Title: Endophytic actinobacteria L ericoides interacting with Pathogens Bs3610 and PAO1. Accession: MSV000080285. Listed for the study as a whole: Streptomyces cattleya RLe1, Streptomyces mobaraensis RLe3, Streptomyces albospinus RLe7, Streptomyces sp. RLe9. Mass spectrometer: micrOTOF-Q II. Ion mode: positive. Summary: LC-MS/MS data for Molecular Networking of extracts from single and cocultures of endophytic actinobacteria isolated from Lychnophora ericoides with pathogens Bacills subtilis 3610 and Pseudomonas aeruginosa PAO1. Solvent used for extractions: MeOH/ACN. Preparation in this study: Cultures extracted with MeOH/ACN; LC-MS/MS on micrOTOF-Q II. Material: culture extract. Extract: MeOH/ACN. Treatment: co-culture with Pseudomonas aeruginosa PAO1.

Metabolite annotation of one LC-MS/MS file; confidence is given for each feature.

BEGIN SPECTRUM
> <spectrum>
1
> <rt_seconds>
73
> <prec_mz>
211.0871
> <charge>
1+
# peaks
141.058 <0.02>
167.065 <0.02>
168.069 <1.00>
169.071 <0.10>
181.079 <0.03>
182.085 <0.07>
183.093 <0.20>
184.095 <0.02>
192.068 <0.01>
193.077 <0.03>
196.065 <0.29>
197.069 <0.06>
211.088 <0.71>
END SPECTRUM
Neutral formula C13H10N2O ([M+H]+); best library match Pyocyanin, SMILES Cn1c2cccc(=O)c-2nc2ccccc21. Class: Diazanaphthalenes.
Peak formulas, by exact mass: 211.088 precursor; 193.077 C13H9N2+ (H2O lost); 183.093 C12H11N2+ (CO lost)

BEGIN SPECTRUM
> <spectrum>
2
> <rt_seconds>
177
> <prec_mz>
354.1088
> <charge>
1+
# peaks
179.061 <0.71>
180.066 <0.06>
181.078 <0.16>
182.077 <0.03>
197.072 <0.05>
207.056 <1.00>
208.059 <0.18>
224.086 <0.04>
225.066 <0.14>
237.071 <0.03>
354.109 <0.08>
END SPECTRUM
Ion C18H16N3O5+, likely [M+H]+ of C18H15N3O5; structure open. Class: Carboxylic acids and derivatives. Confidence 0.96.
Peak formulas, by exact mass: 354.109 precursor; 225.066 C13H9N2O2+; 207.056 C13H7N2O+; 197.072 C12H9N2O+; 181.078 C12H9N2+; 179.061 C12H7N2+
Ranked candidates for C18H15N3O5 [M+H]+: O=C(O)CCC(NC(=O)c1ccc2nc3ccccc3nc2c1)C(=O)O (in silico), p=18%; none of these, p=82%

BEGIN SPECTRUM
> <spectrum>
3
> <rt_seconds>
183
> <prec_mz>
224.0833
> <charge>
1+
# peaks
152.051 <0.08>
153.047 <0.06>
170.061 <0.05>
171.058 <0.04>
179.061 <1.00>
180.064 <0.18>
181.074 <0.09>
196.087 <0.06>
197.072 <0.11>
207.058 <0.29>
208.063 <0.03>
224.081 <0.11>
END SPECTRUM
Level 2: phenazine-1-carboxamide | C13H9N3O | [M+H]+ | NC(=O)c1cccc2nc3ccccc3nc12. Class: Organoheterocyclic compounds > Diazanaphthalenes.
Peak formulas, by exact mass: 224.081 precursor; 207.058 C13H7N2O+ (NH3 lost); 197.072 C12H9N2O+ (HCN lost); 179.061 C12H7N2+ (CH3NO lost); 170.061 C11H8NO+ (C2H2N2 lost); 152.051 C11H6N+ (C2H4N2O lost)

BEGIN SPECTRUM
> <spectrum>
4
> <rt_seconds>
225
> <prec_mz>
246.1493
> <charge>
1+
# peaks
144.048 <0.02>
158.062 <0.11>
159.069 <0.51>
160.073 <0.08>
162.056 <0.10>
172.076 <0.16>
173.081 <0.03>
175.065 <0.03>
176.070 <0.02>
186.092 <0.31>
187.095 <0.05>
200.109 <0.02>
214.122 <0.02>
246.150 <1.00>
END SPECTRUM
Ion C15H20NO2+, likely [M+H]+ of C15H19NO2; structure open. Class: Quinolines and derivatives. Confidence 1.00.
Peak formulas, by exact mass: 246.150 precursor; 200.109 C13H14NO+ (C2H6O lost); 186.092 C12H12NO+ (C3H8O lost); 176.070 C10H10NO2+ (C5H10 lost); 172.076 C11H10NO+ (C4H10O lost); 162.056 C9H8NO2+ (C6H12 lost); 158.062 C10H8NO+ (C5H12O lost)
Ranked candidates for C15H19NO2 [M+H]+: 2-hexyl-1-hydroxyquinolin-4-one, CCCCCCc1cc(=O)c2ccccc2n1O, p=47%; none of these, p=53%

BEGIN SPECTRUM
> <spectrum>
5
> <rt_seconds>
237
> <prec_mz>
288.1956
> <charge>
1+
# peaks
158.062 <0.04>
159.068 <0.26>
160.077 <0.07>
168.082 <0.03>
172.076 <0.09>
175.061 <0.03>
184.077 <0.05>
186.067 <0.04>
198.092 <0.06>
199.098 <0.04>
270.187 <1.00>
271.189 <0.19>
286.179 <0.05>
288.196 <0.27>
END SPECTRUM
Composition C18H26NO2+; not identified further. Class: Quinolines and derivatives. Confidence 1.00.
Peak formulas, by exact mass: 288.196 precursor; 270.187 C18H24NO+ (H2O lost); 172.076 C11H10NO+; 160.077 C10H10NO+

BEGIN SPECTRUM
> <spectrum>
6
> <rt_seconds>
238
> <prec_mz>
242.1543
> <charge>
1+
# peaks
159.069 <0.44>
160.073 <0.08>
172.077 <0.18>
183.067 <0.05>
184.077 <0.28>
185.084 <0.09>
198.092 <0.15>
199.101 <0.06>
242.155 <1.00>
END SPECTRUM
Tentative: 2-(hept-2-en-1-yl)quinolin-4(1H)-one (C16H19NO, [M+H]+), CCCCC=CCc1cc(=O)c2ccccc2[nH]1, or a close isomer. Belongs to Quinolines and derivatives.
Peak formulas, by exact mass: 242.155 precursor; 198.092 C13H12NO+ (C3H8 lost); 184.077 C12H10NO+ (C4H10 lost); 172.077 C11H10NO+ (C5H10 lost)

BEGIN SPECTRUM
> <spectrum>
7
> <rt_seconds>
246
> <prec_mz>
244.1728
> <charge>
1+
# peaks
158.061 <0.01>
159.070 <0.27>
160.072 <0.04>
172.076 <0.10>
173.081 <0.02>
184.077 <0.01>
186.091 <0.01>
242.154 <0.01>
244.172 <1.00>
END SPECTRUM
C16H21NO, seen as [M+H]+; assigned to HHQ, CCCCCCCc1cc(=O)c2ccccc2[nH]1. Class: Quinolines and derivatives. Confidence 0.92.
Peak formulas, by exact mass: 244.172 precursor; 172.076 C11H10NO+ from *CCc1cc(=O)c2ccccc2[nH]1; 158.061 C10H8NO+ from *Cc1cc(=O)c2ccccc2[nH]1
Ranked candidates for C16H21NO [M+H]+: HHQ, CCCCCCCc1cc(=O)c2ccccc2[nH]1, p=92%; none of these, p=8%

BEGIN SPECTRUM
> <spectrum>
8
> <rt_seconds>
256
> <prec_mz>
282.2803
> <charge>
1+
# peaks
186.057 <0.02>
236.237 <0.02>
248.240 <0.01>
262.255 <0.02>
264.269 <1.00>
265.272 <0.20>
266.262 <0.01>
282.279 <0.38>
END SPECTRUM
Ion C18H36NO+, likely [M+H]+ of C18H35NO; structure open. Confidence 0.95.
Peak formulas, by exact mass: 282.279 precursor; 264.269 C18H34N+ (H2O lost)

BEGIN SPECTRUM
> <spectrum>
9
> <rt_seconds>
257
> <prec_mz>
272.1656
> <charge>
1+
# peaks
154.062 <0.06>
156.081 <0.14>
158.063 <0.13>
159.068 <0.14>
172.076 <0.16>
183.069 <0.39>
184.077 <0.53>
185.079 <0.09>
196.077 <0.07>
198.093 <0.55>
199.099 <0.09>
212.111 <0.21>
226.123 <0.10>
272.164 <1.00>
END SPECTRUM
Ion C17H22NO2+, likely [M+H]+ of C17H21NO2; structure open. Class: Quinolines and derivatives. Confidence 0.94.
Peak formulas, by exact mass: 272.164 precursor; 226.123 C15H16NO+ (C2H6O lost); 198.093 C13H12NO+ (C4H10O lost); 184.077 C12H10NO+ (C5H12O lost); 172.076 C11H10NO+; 156.081 C11H10N+
Ranked candidates for C17H21NO2 [M+H]+: HMHQ-N-oxide:db, CCCCC=CCc1c(C)c(O)c2ccccc2[n+]1[O-], p=18%; CCCCCCC=Cc1cc(=O)c2ccccc2n1O (in silico), p=14%; none of these, p=68%

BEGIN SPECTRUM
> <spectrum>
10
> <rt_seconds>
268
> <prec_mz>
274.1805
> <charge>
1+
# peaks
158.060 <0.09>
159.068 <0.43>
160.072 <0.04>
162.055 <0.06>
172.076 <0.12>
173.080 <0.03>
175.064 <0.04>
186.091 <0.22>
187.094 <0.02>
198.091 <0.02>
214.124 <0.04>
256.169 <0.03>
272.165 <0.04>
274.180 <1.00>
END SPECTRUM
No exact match. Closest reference: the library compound, CCCCCC=CCc1c(C)c(O)c2ccccc2[n+]1[O-] ([M+H]+ 286.1802), shifted by -12.0000 (-C). Likely C17H23NO2, observed as [M+H]+. Treat the relationship as a lead only.
Peak formulas, by exact mass: 274.180 precursor; 256.169 C17H22NO+ (H2O lost); 214.124 C14H16NO+ (C3H8O lost); 186.091 C12H12NO+ (C5H12O lost); 172.076 C11H10NO+; 162.055 C9H8NO2+; 158.060 C10H8NO+

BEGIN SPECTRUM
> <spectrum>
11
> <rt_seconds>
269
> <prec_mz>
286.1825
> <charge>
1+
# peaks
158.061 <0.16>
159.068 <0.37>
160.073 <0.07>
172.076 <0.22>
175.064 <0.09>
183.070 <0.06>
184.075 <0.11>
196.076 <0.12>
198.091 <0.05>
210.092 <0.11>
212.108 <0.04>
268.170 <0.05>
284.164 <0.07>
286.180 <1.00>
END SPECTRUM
Level 3: C18H23NO2 | [M+H]+ | CCCCCC=CCc1c(C)c(O)c2ccccc2[n+]1[O-] or isomer.
Peak formulas, by exact mass: 286.180 precursor; 268.170 C18H22NO+ (H2O lost); 212.108 C14H14NO+ (C4H10O lost); 198.091 C13H12NO+ (C5H12O lost); 184.075 C12H10NO+; 172.076 C11H10NO+; 158.061 C10H8NO+

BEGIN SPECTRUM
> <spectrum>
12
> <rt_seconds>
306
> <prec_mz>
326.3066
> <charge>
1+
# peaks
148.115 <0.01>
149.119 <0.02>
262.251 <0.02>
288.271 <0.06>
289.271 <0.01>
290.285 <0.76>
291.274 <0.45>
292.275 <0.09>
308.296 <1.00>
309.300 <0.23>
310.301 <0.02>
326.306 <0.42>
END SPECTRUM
Ion C20H40NO2+, likely [M+H]+ of C20H39NO2; structure open. Confidence 0.91.
Peak formulas, by exact mass: 326.306 precursor; 308.296 C20H38NO+ (H2O lost); 290.285 C20H36N+ (2 H2O lost)
Ranked candidates for C20H39NO2 [M+H]+: 2-amino-1-hydroxyicos-11-en-3-one, CCCCCCCCC=CCCCCCCCC(=O)C(N)CO, p=7%; CCCCCCCCCCCC1CC(O)CC2(CCCCN2)O1 (in silico), p=3%; none of these, p=90%

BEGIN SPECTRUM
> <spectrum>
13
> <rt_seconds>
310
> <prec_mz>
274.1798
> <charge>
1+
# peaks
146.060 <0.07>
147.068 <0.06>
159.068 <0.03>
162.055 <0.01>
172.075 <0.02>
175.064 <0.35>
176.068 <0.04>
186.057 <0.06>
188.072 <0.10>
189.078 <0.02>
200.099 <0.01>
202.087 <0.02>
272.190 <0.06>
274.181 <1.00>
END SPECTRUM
Ion C17H24NO2+, likely [M+H]+ of C17H23NO2; structure open. Class: Quinolines and derivatives. Confidence 0.97.
Peak formulas, by exact mass: 274.181 precursor; 202.087 C12H12NO2+ (C5H12 lost); 188.072 C11H10NO2+ (C6H14 lost); 172.075 C11H10NO+; 146.060 C9H8NO+
Ranked candidates for C17H23NO2 [M+H]+: 3-hydroxy-2-octyl-1H-quinolin-4-one, CCCCCCCCc1nc2ccccc2c(O)c1O (in silico), p=10%; CCCCCCCc1[nH]c2ccccc2c(=O)c1OC (in silico), p=3%; none of these, p=87%

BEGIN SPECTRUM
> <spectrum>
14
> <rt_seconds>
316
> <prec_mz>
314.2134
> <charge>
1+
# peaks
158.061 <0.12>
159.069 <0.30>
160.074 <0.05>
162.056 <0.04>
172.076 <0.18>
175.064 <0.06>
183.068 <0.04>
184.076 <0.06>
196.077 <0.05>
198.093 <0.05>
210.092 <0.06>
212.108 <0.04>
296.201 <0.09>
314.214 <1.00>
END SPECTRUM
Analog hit: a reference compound | CCCCCC=CCc1c(C)c(O)c2ccccc2[n+]1[O-] | [M+H]+ | delta +28.0313 | +C2H4. Likely C20H27NO2, observed as [M+H]+. The scaffold is a hypothesis.
Peak formulas, by exact mass: 314.214 precursor; 296.201 C20H26NO+ (H2O lost); 212.108 C14H14NO+; 198.093 C13H12NO+; 184.076 C12H10NO+; 172.076 C11H10NO+; 162.056 C9H8NO2+; 158.061 C10H8NO+

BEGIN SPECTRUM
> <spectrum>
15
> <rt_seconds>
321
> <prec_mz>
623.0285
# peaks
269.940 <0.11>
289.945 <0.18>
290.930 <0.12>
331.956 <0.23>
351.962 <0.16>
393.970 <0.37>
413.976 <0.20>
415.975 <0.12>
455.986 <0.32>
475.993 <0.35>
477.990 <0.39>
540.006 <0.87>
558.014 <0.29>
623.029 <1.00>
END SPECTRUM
No annotation.

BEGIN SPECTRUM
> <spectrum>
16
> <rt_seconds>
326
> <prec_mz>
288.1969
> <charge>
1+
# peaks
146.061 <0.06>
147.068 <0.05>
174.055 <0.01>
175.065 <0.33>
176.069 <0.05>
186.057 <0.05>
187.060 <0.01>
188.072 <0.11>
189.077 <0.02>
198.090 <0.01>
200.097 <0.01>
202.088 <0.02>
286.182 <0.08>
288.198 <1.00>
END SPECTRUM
Composition C18H26NO2+; not identified further. Class: Quinolines and derivatives. Confidence 0.99.
Peak formulas, by exact mass: 288.198 precursor; 202.088 C12H12NO2+ (C6H14 lost); 188.072 C11H10NO2+; 146.061 C9H8NO+

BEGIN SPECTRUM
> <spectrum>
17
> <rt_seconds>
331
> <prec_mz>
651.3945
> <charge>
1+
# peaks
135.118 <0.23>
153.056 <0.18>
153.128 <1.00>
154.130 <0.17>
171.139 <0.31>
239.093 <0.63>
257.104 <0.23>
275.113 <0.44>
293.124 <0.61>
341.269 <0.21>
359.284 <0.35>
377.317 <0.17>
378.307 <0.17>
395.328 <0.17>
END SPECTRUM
Ion C32H59O13+, likely [M+H]+ of C32H58O13; structure open. Class: Fatty Acyls. Confidence 0.93.
Peak formulas, by exact mass: 341.269 C20H37O4+; 293.124 C12H21O8+; 275.113 C12H19O7+; 257.104 C12H17O6+; 239.093 C12H15O5+; 171.139 C10H19O2+; 153.128 C10H17O+; 153.056 C8H9O3+; 135.118 C10H15+
Ranked candidates for C32H58O13 [M+H]+: Rha-Rha-C10-C10, CCCCCCCC(CC(=O)O)OC(=O)CC(CCCCCCC)OC1OC(C)C(O)C(O)C1OC1OC(C)C(O)C(O)C1O, p=49%; CCCCCCCC(CC(=O)O)OC(=O)CC(CCCCCCC)OC1OC(C)C(O)C(OC2OC(C)C(O)C(O)C2O)C1O, p=8%; none of these, p=43%

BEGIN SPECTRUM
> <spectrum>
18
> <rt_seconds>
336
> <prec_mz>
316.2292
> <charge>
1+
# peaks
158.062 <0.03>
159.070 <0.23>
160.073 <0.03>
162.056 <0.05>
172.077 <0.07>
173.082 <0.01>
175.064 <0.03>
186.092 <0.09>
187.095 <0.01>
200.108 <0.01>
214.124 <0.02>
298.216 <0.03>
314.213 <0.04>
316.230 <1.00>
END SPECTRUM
Ion C20H30NO2+, likely [M+H]+ of C20H29NO2; structure open. Class: Quinolines and derivatives. Confidence 0.98.
Peak formulas, by exact mass: 316.230 precursor; 298.216 C20H28NO+ (H2O lost); 214.124 C14H16NO+; 200.108 C13H14NO+; 186.092 C12H12NO+; 172.077 C11H10NO+; 162.056 C9H8NO2+; 158.062 C10H8NO+
Ranked candidates for C20H29NO2 [M+H]+: 1-hydroxy-2-undecylquinolin-4-one, CCCCCCCCCCCc1cc(=O)c2ccccc2n1O, p=47%; none of these, p=53%

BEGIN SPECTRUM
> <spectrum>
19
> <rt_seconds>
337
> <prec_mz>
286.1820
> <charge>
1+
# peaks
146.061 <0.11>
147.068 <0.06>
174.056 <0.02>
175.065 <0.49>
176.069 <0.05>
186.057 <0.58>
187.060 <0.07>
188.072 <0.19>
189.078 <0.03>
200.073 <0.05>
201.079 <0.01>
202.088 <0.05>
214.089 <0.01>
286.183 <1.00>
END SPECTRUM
Ion C18H24NO2+, likely [M+H]+ of C18H23NO2; structure open. Class: Quinolines and derivatives. Confidence 0.97.
Peak formulas, by exact mass: 286.183 precursor; 202.088 C12H12NO2+ (C6H12 lost); 200.073 C12H10NO2+ (C6H14 lost); 188.072 C11H10NO2+ (C7H14 lost); 186.057 C11H8NO2+; 146.061 C9H8NO+
Ranked candidates for C18H23NO2 [M+H]+: 1-hydroxy-2-(non-1-en-1-yl)quinolin-4-one, CCCCCCCC=Cc1cc(=O)c2ccccc2n1O, p=30%; CCCCCCCC=Cc1[nH]c2ccccc2c(=O)c1O (in silico), p=12%; none of these, p=58%

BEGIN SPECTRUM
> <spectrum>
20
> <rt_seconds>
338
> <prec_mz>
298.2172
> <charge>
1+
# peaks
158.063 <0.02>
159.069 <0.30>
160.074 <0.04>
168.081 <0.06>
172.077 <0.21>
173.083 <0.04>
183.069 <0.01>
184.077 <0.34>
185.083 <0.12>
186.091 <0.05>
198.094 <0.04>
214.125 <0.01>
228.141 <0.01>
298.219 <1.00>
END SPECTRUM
Level 3: C20H27NO | [M+H]+ | CCCCCCCCC=CCc1cc(=O)c2ccccc2[nH]1 or isomer The spectrum does not place double bonds or branches.
Peak formulas, by exact mass: 298.219 precursor; 228.141 C15H18NO+ (C5H10 lost); 214.125 C14H16NO+ (C6H12 lost); 198.094 C13H12NO+; 186.091 C12H12NO+; 184.077 C12H10NO+; 172.077 C11H10NO+

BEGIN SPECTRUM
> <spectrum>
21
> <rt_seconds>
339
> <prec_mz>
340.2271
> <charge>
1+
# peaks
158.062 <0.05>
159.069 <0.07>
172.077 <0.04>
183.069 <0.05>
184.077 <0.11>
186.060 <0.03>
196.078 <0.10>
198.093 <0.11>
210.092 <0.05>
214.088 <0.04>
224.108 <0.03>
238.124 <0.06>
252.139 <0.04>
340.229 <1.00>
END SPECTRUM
Ion C22H30NO2+; neutral C22H29NO2, RDBE 9; structure open.
Peak formulas, by exact mass: 340.229 precursor; 252.139 C17H18NO+ (C5H12O lost); 238.124 C16H16NO+; 224.108 C15H14NO+; 214.088 C13H12NO2+; 210.092 C14H12NO+; 198.093 C13H12NO+; 196.078 C13H10NO+; 184.077 C12H10NO+; 172.077 C11H10NO+; 158.062 C10H8NO+

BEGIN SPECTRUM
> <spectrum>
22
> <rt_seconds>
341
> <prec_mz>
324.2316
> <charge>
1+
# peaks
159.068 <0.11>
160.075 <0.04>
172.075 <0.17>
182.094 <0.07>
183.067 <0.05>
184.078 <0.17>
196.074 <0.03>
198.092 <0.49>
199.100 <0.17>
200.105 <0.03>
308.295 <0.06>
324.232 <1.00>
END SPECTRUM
Composition C22H30NO+; not identified further. Class: Quinolines and derivatives. Confidence 1.00.
Peak formulas, by exact mass: 324.232 precursor; 198.092 C13H12NO+; 184.078 C12H10NO+; 172.075 C11H10NO+; 160.075 C10H10NO+

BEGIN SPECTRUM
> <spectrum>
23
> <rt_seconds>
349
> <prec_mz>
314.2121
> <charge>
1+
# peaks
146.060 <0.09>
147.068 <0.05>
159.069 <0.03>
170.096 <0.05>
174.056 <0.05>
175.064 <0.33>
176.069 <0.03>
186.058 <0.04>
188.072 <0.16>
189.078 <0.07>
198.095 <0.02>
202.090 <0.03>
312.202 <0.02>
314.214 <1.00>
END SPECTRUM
Ion C20H28NO2+, likely [M+H]+ of C20H27NO2; structure open. Class: Quinolines and derivatives. Confidence 0.96.
Peak formulas, by exact mass: 314.214 precursor; 188.072 C11H10NO2+; 174.056 C10H8NO2+; 170.096 C12H12N+; 146.060 C9H8NO+
Ranked candidates for C20H27NO2 [M+H]+: 1-hydroxy-2-[(Z)-undec-4-enyl]quinolin-4-one, CCCCCCC=CCCCc1cc(=O)c2ccccc2n1O, p=17%; CCCCCCC=CCCCc1[nH]c2ccccc2c(=O)c1O (in silico), p=3%; none of these, p=80%

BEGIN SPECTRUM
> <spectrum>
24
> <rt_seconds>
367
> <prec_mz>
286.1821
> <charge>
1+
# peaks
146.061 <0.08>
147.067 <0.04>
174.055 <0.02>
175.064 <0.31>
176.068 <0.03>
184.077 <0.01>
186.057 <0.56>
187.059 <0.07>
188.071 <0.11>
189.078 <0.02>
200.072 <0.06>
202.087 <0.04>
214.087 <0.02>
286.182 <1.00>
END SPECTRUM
Ion C18H24NO2+, likely [M+H]+ of C18H23NO2; structure open. Class: Quinolines and derivatives. Confidence 0.97.
Peak formulas, by exact mass: 286.182 precursor; 202.087 C12H12NO2+ (C6H12 lost); 200.072 C12H10NO2+ (C6H14 lost); 188.071 C11H10NO2+ (C7H14 lost); 186.057 C11H8NO2+; 174.055 C10H8NO2+; 146.061 C9H8NO+
Ranked candidates for C18H23NO2 [M+H]+: 1-hydroxy-2-(non-1-en-1-yl)quinolin-4-one, CCCCCCCC=Cc1cc(=O)c2ccccc2n1O, p=30%; CCCCCCCC=Cc1[nH]c2ccccc2c(=O)c1O (in silico), p=12%; none of these, p=58%

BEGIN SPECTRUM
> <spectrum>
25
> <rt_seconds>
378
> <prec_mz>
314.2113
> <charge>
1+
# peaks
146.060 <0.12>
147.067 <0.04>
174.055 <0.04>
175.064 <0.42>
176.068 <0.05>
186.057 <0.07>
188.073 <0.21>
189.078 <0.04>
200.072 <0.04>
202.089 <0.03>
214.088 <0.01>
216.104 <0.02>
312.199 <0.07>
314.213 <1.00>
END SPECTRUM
Ion C20H28NO2+, likely [M+H]+ of C20H27NO2; structure open. Class: Quinolines and derivatives. Confidence 0.92.
Peak formulas, by exact mass: 314.213 precursor; 216.104 C13H14NO2+ (C7H14 lost); 202.089 C12H12NO2+; 200.072 C12H10NO2+; 188.073 C11H10NO2+; 186.057 C11H8NO2+; 174.055 C10H8NO2+; 146.060 C9H8NO+
Ranked candidates for C20H27NO2 [M+H]+: CCCCCCCCCC=Cc1cc(=O)c2ccccc2n1O (in silico), p=15%; none of these, p=85%
